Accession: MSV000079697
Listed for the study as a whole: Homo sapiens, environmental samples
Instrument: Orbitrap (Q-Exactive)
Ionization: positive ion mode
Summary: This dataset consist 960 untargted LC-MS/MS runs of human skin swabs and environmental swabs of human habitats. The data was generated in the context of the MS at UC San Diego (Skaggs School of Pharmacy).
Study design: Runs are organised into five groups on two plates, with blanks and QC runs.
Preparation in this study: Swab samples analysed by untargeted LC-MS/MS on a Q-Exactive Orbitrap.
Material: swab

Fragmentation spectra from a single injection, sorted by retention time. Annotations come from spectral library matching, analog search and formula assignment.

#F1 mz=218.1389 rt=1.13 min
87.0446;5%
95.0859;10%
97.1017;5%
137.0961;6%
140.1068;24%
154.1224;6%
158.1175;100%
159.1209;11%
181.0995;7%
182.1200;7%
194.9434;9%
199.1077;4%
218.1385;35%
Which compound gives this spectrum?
The ion is C10H20NO4+. Estimated probability 1.00.
Peaks: 218.1385 C10H20NO4+ (precursor); 158.1175 C8H16NO2+; 154.1224 C9H16NO+; 140.1068 C8H14NO+; 137.0961 C9H13O+; 97.1017 C7H13+; 95.0859 C7H11+; 87.0446 C4H7O2+

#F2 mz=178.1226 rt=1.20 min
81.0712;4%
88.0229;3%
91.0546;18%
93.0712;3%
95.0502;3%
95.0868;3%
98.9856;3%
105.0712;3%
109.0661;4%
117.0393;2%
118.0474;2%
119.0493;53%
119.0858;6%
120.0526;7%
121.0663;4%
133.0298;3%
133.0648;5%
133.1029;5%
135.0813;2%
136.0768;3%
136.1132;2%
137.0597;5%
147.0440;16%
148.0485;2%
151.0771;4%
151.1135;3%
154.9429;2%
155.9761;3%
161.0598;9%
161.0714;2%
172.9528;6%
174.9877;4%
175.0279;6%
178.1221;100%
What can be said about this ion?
The ion is C11H16NO+. Estimated probability 0.94.
Peaks: 178.1221 C11H16NO+ (precursor); 136.1132 C9H14N+; 136.0768 C8H10NO+; 133.0648 C9H9O+; 119.0858 C9H11+; 119.0493 C8H7O+; 95.0502 C6H7O+; 91.0546 C7H7+

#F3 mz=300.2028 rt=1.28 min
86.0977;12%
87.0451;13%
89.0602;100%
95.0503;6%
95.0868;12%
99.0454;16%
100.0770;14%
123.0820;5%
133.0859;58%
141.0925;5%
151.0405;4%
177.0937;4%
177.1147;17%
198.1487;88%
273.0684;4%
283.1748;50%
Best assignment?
The ion is C12H30NO7+. Estimated probability 0.99.
Peaks: 283.1748 C12H27O7+; 198.1487 C11H20NO2+; 133.0859 C6H13O3+; 95.0503 C6H7O+; 89.0602 C4H9O2+; 87.0451 C4H7O2+

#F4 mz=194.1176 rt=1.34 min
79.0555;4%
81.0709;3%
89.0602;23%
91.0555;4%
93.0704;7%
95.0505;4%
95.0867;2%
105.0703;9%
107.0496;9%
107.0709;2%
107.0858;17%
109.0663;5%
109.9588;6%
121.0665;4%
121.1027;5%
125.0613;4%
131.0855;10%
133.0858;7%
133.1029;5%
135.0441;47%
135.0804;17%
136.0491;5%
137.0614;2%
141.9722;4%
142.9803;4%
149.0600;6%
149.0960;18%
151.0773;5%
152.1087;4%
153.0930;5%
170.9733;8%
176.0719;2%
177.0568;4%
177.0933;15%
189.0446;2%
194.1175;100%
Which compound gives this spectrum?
The ion is C11H16NO2+. Estimated probability 0.99.
Peaks: 194.1175 C11H16NO2+ (precursor); 149.0960 C10H13O+; 149.0600 C9H9O2+; 135.0441 C8H7O2+; 131.0855 C10H11+; 107.0858 C8H11+; 107.0496 C7H7O+; 105.0703 C8H9+; 95.0867 C7H11+; 93.0704 C7H9+; 81.0709 C6H9+

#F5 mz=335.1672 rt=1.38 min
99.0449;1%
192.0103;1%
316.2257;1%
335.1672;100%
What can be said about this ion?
C13H28NaO8+; most likely C13H28O8 as [M+Na]+. No structure assigned. Likely class: Glycerolipids. Another ion of the same compound would help confirm this. Estimated probability 0.93.
Peaks: 335.1672 C13H28NaO8+ (precursor); 99.0449 C5H7O2+

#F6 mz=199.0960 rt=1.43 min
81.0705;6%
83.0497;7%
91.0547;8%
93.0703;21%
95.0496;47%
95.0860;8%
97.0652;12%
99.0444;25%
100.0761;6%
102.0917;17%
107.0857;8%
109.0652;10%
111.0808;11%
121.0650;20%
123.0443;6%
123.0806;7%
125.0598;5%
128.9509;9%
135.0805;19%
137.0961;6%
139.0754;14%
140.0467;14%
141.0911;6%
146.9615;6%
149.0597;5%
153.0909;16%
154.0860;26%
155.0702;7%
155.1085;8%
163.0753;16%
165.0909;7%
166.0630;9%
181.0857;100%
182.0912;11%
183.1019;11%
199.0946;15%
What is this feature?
C10H15O4+; most likely C10H14O4 as [M+H]+. No structure assigned. Estimated probability 0.94.
Peaks: 199.0946 C10H15O4+ (precursor); 181.0857 C10H13O3+; 163.0753 C10H11O2+; 155.0702 C8H11O3+; 153.0909 C9H13O2+; 149.0597 C9H9O2+; 141.0911 C8H13O2+; 140.0467 C7H8O3+•; 139.0754 C8H11O2+; 137.0961 C9H13O+; 125.0598 C7H9O2+; 123.0443 C7H7O2+; 121.0650 C8H9O+; 111.0808 C7H11O+; 109.0652 C7H9O+; 107.0857 C8H11+; 99.0444 C5H7O2+; 97.0652 C6H9O+; 95.0860 C7H11+; 95.0496 C6H7O+; 93.0703 C7H9+; 91.0547 C7H7+; 83.0497 C5H7O+; 81.0705 C6H9+

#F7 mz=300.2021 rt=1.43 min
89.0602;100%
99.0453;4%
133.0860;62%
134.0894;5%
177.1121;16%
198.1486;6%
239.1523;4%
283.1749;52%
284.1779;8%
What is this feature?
Hexaethylene glycol, OCCOCCOCCOCCOCCOCCO; C12H26O7, [M+NH4]+. No standard was run. Likely class: Organooxygen compounds. Estimated probability 0.93.
Candidates for C12H26O7 [M+NH4]+, with the chance of each: Hexaethylene glycol, OCCOCCOCCOCCOCCOCCO 0.93; something else 0.07
Peaks: 283.1749 C12H27O7+; 198.1486 C11H20NO2+; 133.0860 C6H13O3+; 89.0602 C4H9O2+

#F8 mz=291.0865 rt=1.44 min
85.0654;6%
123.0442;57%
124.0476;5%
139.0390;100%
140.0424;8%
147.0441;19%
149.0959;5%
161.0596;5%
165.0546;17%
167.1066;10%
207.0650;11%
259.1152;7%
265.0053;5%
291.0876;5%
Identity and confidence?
Putatively epicatechin (C15H14O6, [M+H]+): Oc1cc(O)c2c(c1)OC(c1ccc(O)c(O)c1)C(O)C2 Could also be 3`,4,4`,5,7-Pentahydroxyflavan (Oc1cc(O)c2c(c1)OC(c1ccc(O)c(O)c1)CC2O). Compound class: Flavonoids.
Peaks: 291.0876 C15H15O6+ (precursor); 207.0650 C11H11O4+; 165.0546 C9H9O3+; 161.0596 C10H9O2+; 147.0441 C9H7O2+; 139.0390 C7H7O3+; 123.0442 C7H7O2+

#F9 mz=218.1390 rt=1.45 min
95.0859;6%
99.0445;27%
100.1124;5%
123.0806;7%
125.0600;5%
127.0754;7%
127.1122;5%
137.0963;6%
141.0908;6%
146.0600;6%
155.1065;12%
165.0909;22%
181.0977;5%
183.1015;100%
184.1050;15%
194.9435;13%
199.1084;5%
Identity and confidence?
C10H20NO4+; most likely C10H16O4 as [M+NH4]+. No structure assigned. Estimated probability 0.98.
Candidates for C10H16O4 [M+NH4]+, with the chance of each: 6,9-dioxo-decanoic acid, CC(=O)CCC(=O)CCCCC(=O)O 0.17; something else 0.83
Peaks: 183.1015 C10H15O3+; 165.0909 C10H13O2+; 155.1065 C9H15O2+; 141.0908 C8H13O2+; 137.0963 C9H13O+; 127.1122 C8H15O+; 127.0754 C7H11O2+; 125.0600 C7H9O2+; 99.0445 C5H7O2+; 95.0859 C7H11+

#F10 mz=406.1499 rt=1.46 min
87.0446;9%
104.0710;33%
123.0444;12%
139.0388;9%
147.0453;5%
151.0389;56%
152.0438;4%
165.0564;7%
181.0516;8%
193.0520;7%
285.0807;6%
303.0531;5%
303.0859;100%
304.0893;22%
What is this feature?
C20H24NO8+; most likely C20H23NO8 as [M+H]+. No structure assigned. Likely class: Flavonoids. Estimated probability 0.95.
Candidates for C20H23NO8 [M+H]+, with the chance of each: O=C(O)CCCNCc1c(O)cc(O)c2c1OC(c1ccc(O)c(O)c1)C(O)C2 (in silico) 0.20; something else 0.80
Peaks: 303.0859 C16H15O6+; 151.0389 C8H7O3+; 147.0453 C9H7O2+; 139.0388 C7H7O3+; 123.0444 C7H7O2+; 104.0710 C4H10NO2+; 87.0446 C4H7O2+

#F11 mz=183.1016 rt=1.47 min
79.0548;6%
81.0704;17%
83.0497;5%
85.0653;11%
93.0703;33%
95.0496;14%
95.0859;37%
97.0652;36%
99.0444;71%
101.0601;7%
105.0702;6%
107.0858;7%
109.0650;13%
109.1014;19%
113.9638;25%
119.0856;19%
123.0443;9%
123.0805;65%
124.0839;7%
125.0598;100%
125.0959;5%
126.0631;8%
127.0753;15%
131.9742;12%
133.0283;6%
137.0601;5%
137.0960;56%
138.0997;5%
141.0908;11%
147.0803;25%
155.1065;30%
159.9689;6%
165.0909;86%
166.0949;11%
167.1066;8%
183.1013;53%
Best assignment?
The ion is C10H15O3+. Estimated probability 1.00.
Peaks: 183.1013 C10H15O3+ (precursor); 165.0909 C10H13O2+; 155.1065 C9H15O2+; 147.0803 C10H11O+; 141.0908 C8H13O2+; 137.0960 C9H13O+; 137.0601 C8H9O2+; 127.0753 C7H11O2+; 125.0598 C7H9O2+; 123.0443 C7H7O2+; 119.0856 C9H11+; 109.1014 C8H13+; 109.0650 C7H9O+; 107.0858 C8H11+; 105.0702 C8H9+; 101.0601 C5H9O2+; 99.0444 C5H7O2+; 97.0652 C6H9O+; 95.0859 C7H11+; 95.0496 C6H7O+; 93.0703 C7H9+; 85.0653 C5H9O+; 83.0497 C5H7O+; 81.0704 C6H9+; 79.0548 C6H7+

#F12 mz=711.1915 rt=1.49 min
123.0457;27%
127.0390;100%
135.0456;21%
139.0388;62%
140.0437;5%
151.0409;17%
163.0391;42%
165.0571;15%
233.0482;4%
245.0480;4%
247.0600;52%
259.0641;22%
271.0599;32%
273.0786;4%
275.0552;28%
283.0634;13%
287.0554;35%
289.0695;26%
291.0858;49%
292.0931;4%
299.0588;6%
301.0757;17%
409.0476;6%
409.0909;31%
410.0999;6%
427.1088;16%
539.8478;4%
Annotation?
C35H35O16+; most likely C35H34O16 as [M+H]+. No structure assigned. Likely class: Flavonoids. Estimated probability 0.97.
Candidates for C35H34O16 [M+H]+, with the chance of each: Oc1cc(O)c2c(c1)OC(c1ccc(O)c(O)c1)C(OC1OCC(O)C(O)C1O)C2c1c(O)cc(O)c2c1OC(c1ccc(O)c(O)c1)C(O)C2 (in silico) 0.16; Oc1cc(O)c2c(c1)OC(c1ccc(O)c(O)c1)C(O)C2c1c(OC2OCC(O)C(O)C2O)cc(O)c2c1OC(c1ccc(O)c(O)c1)C(O)C2 0.06; something else 0.78
Peaks: 427.1088 C15H23O14+; 409.0909 C22H17O8+; 301.0757 C9H17O11+; 291.0858 C15H15O6+; 287.0554 C15H11O6+; 275.0552 C14H11O6+; 271.0599 C15H11O5+; 247.0600 C13H11O5+; 163.0391 C9H7O3+; 139.0388 C7H7O3+; 127.0390 C6H7O3+
